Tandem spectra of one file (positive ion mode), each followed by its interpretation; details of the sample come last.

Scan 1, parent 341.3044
strong (>30%): 341.3055 [C21H41O3+ precursor]
medium (5-30%): 95.0854 [C7H11+] 97.1010 [C7H13+] 109.1012 [C8H13+] 123.1170 [C9H15+] 285.2790 [C18H37O2+ (C3H4O lost)]
weak (<5%): 103.0753 [C5H11O2+] 111.1169 [C8H15+] 117.0912 [C6H13O2+] 125.0963 [C8H13O+] 135.1172 [C10H15+] 137.1327 [C10H17+] 139.1119 [C9H15O+] 151.1481 [C11H19+] 201.1845 [C12H25O2+] 249.2574 [C18H33+ (C3H8O3 lost)] 267.2685 [C18H35O+ (C3H6O2 lost)] 324.9856
Result: Ion formula C21H41O3+; adduct and structure open. Confidence 1.00. Retention 24.2 min.

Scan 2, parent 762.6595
strong (>30%): 491.4102 [C31H55O4+] 519.4415 [C33H59O4+]
medium (5-30%): 95.0854 [C7H11+] 97.1011 [C7H13+] 109.1013 [C8H13+] 121.1013 [C9H13+] 123.1170 [C9H15+] 135.1171 [C10H15+] 149.1327 [C11H17+] 191.1798 [C14H23+] 209.1904 [C14H25O+] 219.2111 [C16H27+] 237.2218 [C16H29O+] 283.2274 [C17H31O3+] 311.2587 [C19H35O3+] 463.3788 [C29H51O4+] 465.3946 [C29H53O4+] 493.4262 [C31H57O4+] 545.4570 [C35H61O4+] 547.4730 [C35H63O4+] 575.5045 [C37H67O4+]
weak (<5%): 111.0805 [C7H11O+]
Result: Level 3: TG 44:3 | C47H84O6 | [M+NH4]+. Retention 25.5 min.

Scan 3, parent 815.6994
strong (>30%): 184.0734 [C5H15NO4P+]
medium (5-30%): 797.8305
weak (<5%): 653.7974
Result: Level 3: SM 42:1;O2 | C47H95N2O6P | [M+H]+. Retention 24.8 min.

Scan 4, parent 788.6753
strong (>30%): 95.0853 [C7H11+] 109.1011 [C8H13+] 121.1012 [C9H13+] 135.1170 [C10H15+] 184.0734 311.2584 [C19H35O3+] 493.4256 [C31H57O4+] 517.4254 [C33H57O4+] 519.4409 [C33H59O4+] 545.4567 [C35H61O4+] 547.4721 [C35H63O4+]
medium (5-30%): 93.0696 [C7H9+] 97.1009 [C7H13+] 107.0854 [C8H11+] 123.1168 [C9H15+] 149.1325 [C11H17+] 219.2108 [C16H27+] 237.2215 [C16H29O+] 283.2271 [C17H31O3+] 285.2424 [C17H33O3+] 491.4099 [C31H55O4+] 521.4569 [C33H61O4+]
Result: Lipid: TG 46:4 (C49H86O6, [M+NH4]+). Retention 26.0 min.

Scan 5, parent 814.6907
strong (>30%): 93.0697 [C7H9+] 95.0854 [C7H11+] 107.0855 [C8H11+] 109.1012 [C8H13+] 121.1012 [C9H13+] 123.1169 [C9H15+] 135.1170 [C10H15+] 149.1326 [C11H17+] 184.0736 219.2109 [C16H27+] 233.1901 [C16H25O+] 237.2218 [C16H29O+] 283.2271 [C17H31O3+] 311.2585 [C19H35O3+] 493.4258 [C31H57O4+] 517.4258 [C33H57O4+] 519.4413 [C33H59O4+] 543.4411 [C35H59O4+] 545.4571 [C35H61O4+] 547.4725 [C35H63O4+] 571.4728 [C37H63O4+] 573.4886 [C37H65O4+]
Result: Level 3: TG 48:5 | C51H88O6 | [M+NH4]+. Retention 26.2 min.

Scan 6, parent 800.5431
strong (>30%): 341.3055 [C21H41O3+] 615.5356 [C40H71O4+]
medium (5-30%): 93.0698 [C7H9+] 95.0854 [C7H11+] 97.1010 [C7H13+] 107.0855 [C8H11+] 109.1012 [C8H13+] 121.1013 [C9H13+] 123.1169 [C9H15+] 135.1171 [C10H15+] 155.0105 [C3H8O5P+] 184.0737 191.1799 [C14H23+] 257.2268 [C19H29+] 267.2686 [C18H35O+] 327.2898 [C20H39O3+] 349.2735 [C22H37O3+] 362.2694 [C22H36NO3+] 395.3160 [C24H43O4+]
weak (<5%): 131.0858 [C10H11+] 159.1170 [C12H15+] 354.3011 [C21H40NO3+]
Result: PS 37:3, C43H78NO10P, [M+H]+; phosphatidylserine by its class-specific fragments. Only the total of carbons and double bonds is known. Retention 18.0 min.

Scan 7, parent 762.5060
strong (>30%): 621.4883 [C41H65O4+]
medium (5-30%): 91.0540 [C7H7+] 93.0697 [C7H9+] 95.0853 [C7H11+] 107.0855 [C8H11+] 109.1012 [C8H13+] 117.0699 [C9H9+] 119.0856 [C9H11+] 121.1012 [C9H13+] 131.0857 [C10H11+] 135.1170 [C10H15+] 145.1013 [C11H13+] 184.0736 [C5H15NO4P+] 237.2216 [C16H29O+] 311.2585 [C19H35O3+] 354.2791 [C24H36NO+] 577.5189 [C37H69O4+]
weak (<5%): 105.0698 [C8H9+] 133.1013 [C10H13+]
Result: Ion formula C43H73NO8P+; adduct and structure open. Likely class: Glycerophospholipids. Confidence 1.00. Retention 17.1 min.

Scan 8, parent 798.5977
strong (>30%): 184.0735 [C5H15NO4P+] 657.5816 [C43H77O4+]
Result: Ion formula C45H85NO8P+; adduct and structure open. Likely class: Glycerophospholipids. Confidence 0.99. Retention 23.1 min.

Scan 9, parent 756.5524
strong (>30%): 341.3051 [C21H41O3+] 615.5351 [C40H71O4+]
medium (5-30%): 93.0697 [C7H9+] 95.0853 [C7H11+] 97.1009 [C7H13+] 107.0855 [C8H11+] 109.1011 [C8H13+] 121.1011 [C9H13+] 123.1168 [C9H15+] 135.1170 [C10H15+] 184.0733 [C5H15NO4P+] 191.1794 [C14H23+] 257.2268 [C19H29+] 318.2796 [C21H36NO+] 327.2896 [C20H39O3+] 395.3154 [C24H43O4+]
weak (<5%): 267.2683 [C18H35O+]
Result: Ion formula C42H79NO8P+; adduct and structure open. Likely class: Glycerophospholipids. Confidence 1.00. Retention 21.7 min.

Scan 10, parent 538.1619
strong (>30%): 505.1157 [C18H28BrN5O7+•] 521.1341 [C18H30BrN6O7+ (NH3 lost)]
medium (5-30%): 281.0617 283.0551 520.1829
weak (<5%): 282.0467 [C9H8N5O6+]
Result: The ion is best explained as C18H33BrN7O7+. Retention 18.9 min.

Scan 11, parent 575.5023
strong (>30%): 95.0853 [C7H11+] 109.1011 [C8H13+] 313.2740 [C19H37O3+] 575.5037 [C37H67O4+ precursor]
medium (5-30%): 93.0697 [C7H9+] 97.0645 [C6H9O+] 97.1010 [C7H13+] 107.0855 [C8H11+] 111.1168 [C8H15+] 119.0855 [C9H11+] 121.1011 [C9H13+] 123.1169 [C9H15+] 133.1012 [C10H13+] 135.1169 [C10H15+] 137.1326 [C10H17+] 147.1170 [C11H15+] 149.1325 [C11H17+] 161.1325 [C12H17+] 163.1481 [C12H19+] 239.2371 [C16H31O+] 245.2270 [C18H29+] 367.2846 [C22H39O4+]
Result: Ion formula C37H67O4+; adduct and structure open. Likely class: Glycerolipids. Confidence 0.99. Retention 16.2 min.

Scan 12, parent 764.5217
strong (>30%): 337.2744 [C21H37O3+] 623.5045 [C41H67O4+]
medium (5-30%): 91.0540 [C7H7+] 93.0698 [C7H9+] 95.0854 [C7H11+] 105.0699 [C8H9+] 107.0855 [C8H11+] 109.1012 [C8H13+] 119.0856 [C9H11+] 121.1013 [C9H13+] 131.0858 [C10H11+] 133.1013 [C10H13+] 135.1170 [C10H15+] 147.1170 [C11H15+] 161.1327 [C12H17+] 184.0738 [C5H15NO4P+] 203.1798 [C15H23+] 263.2371 [C18H31O+] 330.2798 [C22H36NO+] 339.2890 [C21H39O3+] 361.2741 [C23H37O3+] 391.2845 [C24H39O4+]
Result: Ion formula C43H75NO8P+; adduct and structure open. Likely class: Glycerophospholipids. Confidence 1.00. Retention 18.1 min.

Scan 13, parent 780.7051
strong (>30%): 95.0853 [C7H11+] 109.1011 [C8H13+] 507.4409 [C32H59O4+] 509.4562 [C32H61O4+] 521.4567 [C33H61O4+] 535.4719 [C34H63O4+]
medium (5-30%): 97.1009 [C7H13+] 111.1167 [C8H15+] 121.1011 [C9H13+] 123.1169 [C9H15+] 135.1170 [C10H15+] 137.1326 [C10H17+] 211.2058 [C14H27O+] 219.2109 [C16H27+] 225.2215 [C15H29O+] 237.2215 [C16H29O+] 481.4253 [C30H57O4+] 495.4413 [C31H59O4+] 523.4722 [C33H63O4+] 537.4878 [C34H65O4+] 549.4877 [C35H65O4+] 563.5038 [C36H67O4+]
Result: Level 3: TG 45:1 | C48H90O6 | [M+NH4]+. Retention 27.0 min.

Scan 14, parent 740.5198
strong (>30%): 311.2584 [C19H35O3+] 339.2895 [C21H39O3+] 599.5038 [C39H67O4+]
medium (5-30%): 93.0697 [C7H9+] 95.0853 [C7H11+] 107.0854 [C8H11+] 109.1012 [C8H13+] 121.1012 [C9H13+] 135.1171 [C10H15+] 177.1639 [C13H21+] 237.2216 [C16H29O+] 265.2523 [C18H33O+]
weak (<5%): 97.1010 [C7H13+] 123.1169 [C9H15+] 149.1327 [C11H17+] 205.1954 [C15H25+] 243.2108 [C18H27+] 304.2641 [C20H34NO+]
Result: phosphatidylethanolamine; PE 36:4; C41H74NO8P; [M+H]+. Retention 19.1 min.

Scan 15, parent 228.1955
strong (>30%): 95.0853 [C7H11+] 109.1012 [C8H13+] 175.1482 [C13H19+ (2 H2O + NH3 lost)] 193.1589 [C13H21O+ (H2O + NH3 lost)] 210.1855 [C13H24NO+ (H2O lost)] 228.1960 [C13H26NO2+ precursor]
medium (5-30%): 97.1010 [C7H13+] 111.0803 [C7H11O+] 119.0855 [C9H11+] 121.1013 [C9H13+] 123.1170 [C9H15+] 133.1013 [C10H13+ (C3H13NO2 lost)] 135.1170 [C10H15+ (C3H11NO2 lost)] 137.0963 147.1168 [C11H15+ (C2H11NO2 lost)] 149.1324 [C11H17+ (C2H9NO2 lost)] 151.1483 [C11H19+ (C2H7NO2 lost)] 211.1696 [C13H23O2+ (NH3 lost)]
weak (<5%): 93.0697 [C7H9+] 97.0647 [C6H9O+] 123.0805 [C8H11O+] 129.0912 [C7H13O2+ (C6H13N lost)]
Result: Ion formula C13H26NO2+; adduct and structure open. Likely class: Fatty Acyls. Confidence 1.00. Retention 10.0 min.

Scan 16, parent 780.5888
strong (>30%): 322.3469 [C22H44N+] 361.2739 [C23H37O3+] 420.3243
medium (5-30%): 91.0541 [C7H7+] 93.0697 [C7H9+] 95.0853 [C7H11+] 107.0855 [C8H11+] 109.1012 [C8H13+] 117.0699 [C9H9+] 119.0856 [C9H11+] 121.1012 [C9H13+] 129.0548 [C6H9O3+] 131.0856 [C10H11+] 133.1013 [C10H13+] 135.1170 [C10H15+] 145.1013 [C11H13+] 147.1169 [C11H15+] 157.1013 [C12H13+] 171.1169 [C13H15+] 203.1797 [C15H23+] 269.2266 [C20H29+]
weak (<5%): 161.1325 [C12H17+]
Result: Ion formula C45H83NO7P+; adduct and structure open. Likely class: Glycerophospholipids. Confidence 1.00. Retention 23.2 min.

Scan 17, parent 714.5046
strong (>30%): 313.2742 [C19H37O3+] 573.4881 [C37H65O4+]
medium (5-30%): 93.0697 [C7H9+] 95.0854 [C7H11+] 107.0855 [C8H11+] 109.1012 [C8H13+] 121.1012 [C9H13+] 177.1640 [C13H21+] 239.2373 [C16H31O+] 243.2110 [C18H27+] 304.2641 [C20H34NO+] 367.2846 [C22H39O4+]
weak (<5%): 135.1171 [C10H15+]
Result: [M+H]+ of PE 34:3, C39H72NO8P (rule-based lipid annotation). Retention 18.9 min.

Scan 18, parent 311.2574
strong (>30%): 311.2585 [C19H35O3+ precursor]
medium (5-30%): 95.0854 [C7H11+] 97.1011 [C7H13+] 109.1012 [C8H13+] 121.1012 [C9H13+] 135.1171 [C10H15+] 149.1327 [C11H17+] 219.2111 [C16H27+ (C3H8O3 lost)] 237.2218 [C16H29O+ (C3H6O2 lost)]
weak (<5%): 93.0697 [C7H9+] 97.0648 [C6H9O+] 107.0855 [C8H11+] 111.0804 [C7H11O+] 111.1168 [C8H15+] 123.1170 [C9H15+] 125.0963 [C8H13O+] 137.1327 [C10H17+] 139.1120 [C9H15O+] 151.1484 [C11H19+] 153.1274 [C10H17O+] 163.1483 [C12H19+] 177.1641 [C13H21+]
Result: Ion formula C19H35O3+; adduct and structure open. May be an in-source fragment. Confidence 1.00. Retention 22.4 min.

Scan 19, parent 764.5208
strong (>30%): 623.5039 [C41H67O4+]
medium (5-30%): 91.0540 [C7H7+] 93.0697 [C7H9+] 95.0853 [C7H11+] 105.0697 [C8H9+] 107.0855 [C8H11+] 109.1011 [C8H13+] 117.0698 [C9H9+] 119.0855 [C9H11+] 131.0856 [C10H11+] 133.1012 [C10H13+] 145.1013 [C11H13+] 159.1169 [C12H15+] 239.2371 [C16H31O+] 313.2740 [C19H37O3+] 354.2790 [C24H36NO+] 385.2740 [C25H37O3+]
weak (<5%): 121.1012 [C9H13+] 123.1169 [C9H15+] 129.0699 [C10H9+]
Result: phosphatidylethanolamine; PE 38:6; C43H74NO8P; [M+H]+. Retention 18.9 min.

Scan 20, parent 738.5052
strong (>30%): 311.2584 [C19H35O3+] 597.4879 [C39H65O4+]
medium (5-30%): 91.0541 [C7H7+] 93.0697 [C7H9+] 95.0854 [C7H11+] 107.0855 [C8H11+] 109.1013 [C8H13+] 119.0856 [C9H11+] 121.1012 [C9H13+] 123.1170 [C9H15+] 133.1013 [C10H13+] 135.1170 [C10H15+] 184.0735 [C5H15NO4P+] 203.1797 [C15H23+] 219.2110 [C16H27+] 237.2218 [C16H29O+] 330.2796 [C22H36NO+] 337.2742 [C21H37O3+] 361.2740 [C23H37O3+]
weak (<5%): 105.0698 [C8H9+] 111.0804 [C7H11O+] 149.1326 [C11H17+]
Result: Ion formula C41H73NO8P+; adduct and structure open. Likely class: Glycerophospholipids. Confidence 1.00. Retention 17.9 min.

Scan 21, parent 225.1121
strong (>30%): 225.1124 [C12H17O4+ precursor]
medium (5-30%): 99.0803 [C6H11O+] 123.0804 [C8H11O+] 137.0962 [C9H13O+ (C3H4O3 lost)] 151.1118 [C10H15O+ (C2H2O3 lost)] 153.0913 [C9H13O2+ (C3H4O2 lost)] 165.0546 [C9H9O3+ (C3H8O lost)] 165.0912 [C10H13O2+ (C2H4O2 lost)] 179.1068 [C11H15O2+ (CH2O2 lost)] 207.1020 [C12H15O3+ (H2O lost)]
weak (<5%): 107.0854 [C8H11+] 109.0647 [C7H9O+] 111.0441 [C6H7O2+] 113.0595 [C6H9O2+] 125.0964 [C8H13O+] 161.0965 [C11H13O+ (CH2O2 + H2O lost)] 165.1272 167.0705 [C9H11O3+ (C3H6O lost)] 179.1442 183.1026 206.1179 207.1376
Result: C12H17O4+; most likely C12H16O4 as [M+H]+. No structure assigned. Confidence 0.96. Retention 3.8 min.

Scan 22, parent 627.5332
strong (>30%): 93.0697 [C7H9+] 95.0853 [C7H11+] 107.0854 [C8H11+] 121.1011 [C9H13+] 135.1170 [C10H15+] 339.2894 [C21H39O3+] 627.5344 [C41H71O4+ precursor]
medium (5-30%): 91.0540 [C7H7+] 97.1010 [C7H13+] 105.0697 [C8H9+] 109.1011 [C8H13+] 111.1167 [C8H15+] 119.0856 [C9H11+] 123.1168 [C9H15+] 131.0856 [C10H11+] 149.1326 [C11H17+] 159.1169 [C12H15+] 205.1952 [C15H25+] 247.2425 [C18H31+] 265.2529 [C18H33O+] 271.2417 [C20H31+] 393.2996 [C24H41O4+]
Result: C41H71O4+; most likely C41H72O5 as [M+H-H2O]+. No structure assigned. Likely class: Glycerolipids. Confidence 0.96. Retention 21.0 min.

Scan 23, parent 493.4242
strong (>30%): 95.0853 [C7H11+] 109.1011 [C8H13+] 121.1012 [C9H13+] 135.1170 [C10H15+] 493.4252 [C31H57O4+ precursor]
medium (5-30%): 93.0697 [C7H9+] 97.1010 [C7H13+] 107.0855 [C8H11+] 111.0805 [C7H11O+] 111.1168 [C8H15+] 123.1169 [C9H15+] 137.1325 [C10H17+] 149.1326 [C11H17+] 183.1745 [C12H23O+] 191.1796 [C14H23+] 209.1900 [C14H25O+] 211.2060 [C14H27O+] 219.2105 [C16H27+] 237.2216 [C16H29O+]
weak (<5%): 99.0803 [C6H11O+] 163.1485 [C12H19+] 165.1643 [C12H21+]
Result: Ion formula C31H57O4+; adduct and structure open. Likely class: Glycerolipids. May be an in-source fragment. Confidence 0.98. Retention 26.1 min.

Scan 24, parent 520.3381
strong (>30%): 104.1069 [C5H14NO+] 184.0735 [C5H15NO4P+]
medium (5-30%): 502.3298 [C26H49NO6P+ (H2O lost)] 520.3393 [C26H51NO7P+ precursor]
Result: LPC 18:2, C26H50NO7P, [M+H]+; lysophosphatidylcholine by its class-specific fragments. The chain is known only by its carbons and double bonds. Retention 7.0 min.

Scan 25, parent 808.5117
strong (>30%): 623.5038 [C41H67O4+]
medium (5-30%): 91.0540 [C7H7+] 93.0697 [C7H9+] 95.0853 [C7H11+] 105.0698 [C8H9+] 107.0855 [C8H11+] 109.1012 [C8H13+] 117.0698 [C9H9+] 119.0856 [C9H11+] 123.1170 [C9H15+] 131.0857 [C10H11+] 133.1013 [C10H13+] 145.1012 [C11H13+] 159.1168 [C12H15+] 184.0736 207.9983 239.2371 [C16H31O+] 313.2742 [C19H37O3+] 326.2689 [C19H36NO3+] 385.2749 [C25H37O3+]
weak (<5%): 121.1011 [C9H13+] 201.1643 [C15H21+]
Result: Level 3: PS 38:6 | C44H74NO10P | [M+H]+. Retention 15.1 min.

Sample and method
Sample origin: Homo sapiens
MS platform: LTQ Orbitrap Velos
Time: 72 h
Material: hepatocarcinoma cell line cells
Treatment: mock infection (no virus)
Extract: chloroform/methanol lipid phase (MPLEx)
Method: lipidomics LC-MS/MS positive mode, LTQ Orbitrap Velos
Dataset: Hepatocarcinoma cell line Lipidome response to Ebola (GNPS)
